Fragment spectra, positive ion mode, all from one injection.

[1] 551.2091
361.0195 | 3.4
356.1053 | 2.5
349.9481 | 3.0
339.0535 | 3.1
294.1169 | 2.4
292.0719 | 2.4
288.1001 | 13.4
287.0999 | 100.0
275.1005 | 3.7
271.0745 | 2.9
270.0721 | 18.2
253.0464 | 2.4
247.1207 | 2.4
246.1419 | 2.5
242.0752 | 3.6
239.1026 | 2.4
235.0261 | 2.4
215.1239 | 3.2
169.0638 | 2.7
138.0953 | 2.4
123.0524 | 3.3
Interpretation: The ion is C26H32N4NaO8+. It comes off at 1.6 min.

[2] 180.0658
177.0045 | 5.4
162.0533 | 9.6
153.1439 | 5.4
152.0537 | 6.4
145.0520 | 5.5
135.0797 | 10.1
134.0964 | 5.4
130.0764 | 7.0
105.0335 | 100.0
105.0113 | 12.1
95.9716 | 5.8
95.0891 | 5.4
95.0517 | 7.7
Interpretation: Main product ions: 162.0533 C9H8NO2+, 105.0335 C7H5O+. Tentative composition C9H10NO3+. Likely class: Benzene and substituted derivatives. It comes off at 1.4 min.

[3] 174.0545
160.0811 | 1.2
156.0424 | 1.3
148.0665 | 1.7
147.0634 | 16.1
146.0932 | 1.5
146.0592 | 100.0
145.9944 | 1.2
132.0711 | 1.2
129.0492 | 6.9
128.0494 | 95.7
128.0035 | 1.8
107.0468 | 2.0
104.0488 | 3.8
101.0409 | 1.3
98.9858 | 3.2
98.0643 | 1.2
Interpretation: C10H8NO2+; most likely C10H7NO2 as [M+H]+. No structure assigned. It comes off at 1.2 min.
Ranked candidates for C10H7NO2 [M+H]+: 2-quinolinecarboxylic acid, O=C(O)c1ccc2ccccc2n1, p=46%; other, p=54%

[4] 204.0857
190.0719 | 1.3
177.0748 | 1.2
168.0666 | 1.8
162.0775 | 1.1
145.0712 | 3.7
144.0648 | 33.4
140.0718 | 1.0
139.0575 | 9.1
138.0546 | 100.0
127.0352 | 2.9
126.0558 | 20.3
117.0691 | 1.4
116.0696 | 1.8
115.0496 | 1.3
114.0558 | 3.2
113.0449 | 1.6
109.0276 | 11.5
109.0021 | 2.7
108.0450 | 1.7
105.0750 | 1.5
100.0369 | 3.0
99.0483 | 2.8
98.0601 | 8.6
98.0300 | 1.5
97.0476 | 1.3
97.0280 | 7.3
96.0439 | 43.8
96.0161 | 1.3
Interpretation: Fragments: 138.0546 C7H8NO2+, 96.0439 C5H6NO+. The ion is C8H14NO5+. It comes off at 3.6 min.

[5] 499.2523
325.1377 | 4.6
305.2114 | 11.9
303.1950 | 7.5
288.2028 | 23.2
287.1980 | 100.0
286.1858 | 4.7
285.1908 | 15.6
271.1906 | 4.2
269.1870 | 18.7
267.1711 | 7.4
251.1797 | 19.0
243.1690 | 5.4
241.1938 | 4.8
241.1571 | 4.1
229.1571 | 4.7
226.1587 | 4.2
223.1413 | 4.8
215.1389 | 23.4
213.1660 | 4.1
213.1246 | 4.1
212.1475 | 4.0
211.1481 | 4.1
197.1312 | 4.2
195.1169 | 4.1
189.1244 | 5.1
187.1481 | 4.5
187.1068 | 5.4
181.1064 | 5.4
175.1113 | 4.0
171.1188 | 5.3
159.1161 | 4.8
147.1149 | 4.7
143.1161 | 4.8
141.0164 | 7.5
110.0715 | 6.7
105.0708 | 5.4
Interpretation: Assigned ions: 287.1980 C19H27O2+, 269.1870 C19H25O+, 251.1797 C19H23+. The ion is C25H39O10+. It comes off at 3.4 min.

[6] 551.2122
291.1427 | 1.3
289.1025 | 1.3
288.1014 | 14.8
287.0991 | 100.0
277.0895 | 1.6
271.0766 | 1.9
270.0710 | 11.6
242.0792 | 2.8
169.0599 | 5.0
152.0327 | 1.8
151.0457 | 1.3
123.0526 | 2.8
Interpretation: The ion is C26H32N4NaO8+. Likely class: Carboxylic acids and derivatives. It comes off at 2.0 min.

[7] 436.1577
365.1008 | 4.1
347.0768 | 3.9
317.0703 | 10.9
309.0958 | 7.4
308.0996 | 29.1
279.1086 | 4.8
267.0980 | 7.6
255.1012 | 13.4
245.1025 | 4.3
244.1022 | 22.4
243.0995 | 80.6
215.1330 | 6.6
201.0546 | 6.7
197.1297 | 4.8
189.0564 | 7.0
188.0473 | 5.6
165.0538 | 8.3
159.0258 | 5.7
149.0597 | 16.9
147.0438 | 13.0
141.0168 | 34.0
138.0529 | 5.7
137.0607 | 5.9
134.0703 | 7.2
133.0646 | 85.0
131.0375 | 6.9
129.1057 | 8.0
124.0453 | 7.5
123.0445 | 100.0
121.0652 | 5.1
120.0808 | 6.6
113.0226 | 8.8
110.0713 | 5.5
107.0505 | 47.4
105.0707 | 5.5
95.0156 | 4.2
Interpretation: Main product ions: 133.0646 C9H9O+, 123.0445 C7H7O2+. The ion is C21H26NO9+. It comes off at 3.5 min.

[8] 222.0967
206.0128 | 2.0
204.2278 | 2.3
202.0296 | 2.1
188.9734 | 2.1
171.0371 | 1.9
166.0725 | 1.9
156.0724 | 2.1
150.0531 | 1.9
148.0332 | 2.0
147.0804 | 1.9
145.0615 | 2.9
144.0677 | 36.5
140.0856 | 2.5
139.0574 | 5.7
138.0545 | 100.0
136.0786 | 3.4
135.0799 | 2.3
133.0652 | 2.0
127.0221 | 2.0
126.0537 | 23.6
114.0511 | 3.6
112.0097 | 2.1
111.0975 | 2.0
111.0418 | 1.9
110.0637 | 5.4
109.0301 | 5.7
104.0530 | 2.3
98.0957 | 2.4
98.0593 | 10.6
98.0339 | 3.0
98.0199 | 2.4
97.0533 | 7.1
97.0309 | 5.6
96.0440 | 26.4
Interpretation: The ion is C8H16NO6+. Another ion of the same compound would help confirm this. It comes off at 3.5 min.

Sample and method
Source given for the study: animalia
Instrument: maXis
Preparation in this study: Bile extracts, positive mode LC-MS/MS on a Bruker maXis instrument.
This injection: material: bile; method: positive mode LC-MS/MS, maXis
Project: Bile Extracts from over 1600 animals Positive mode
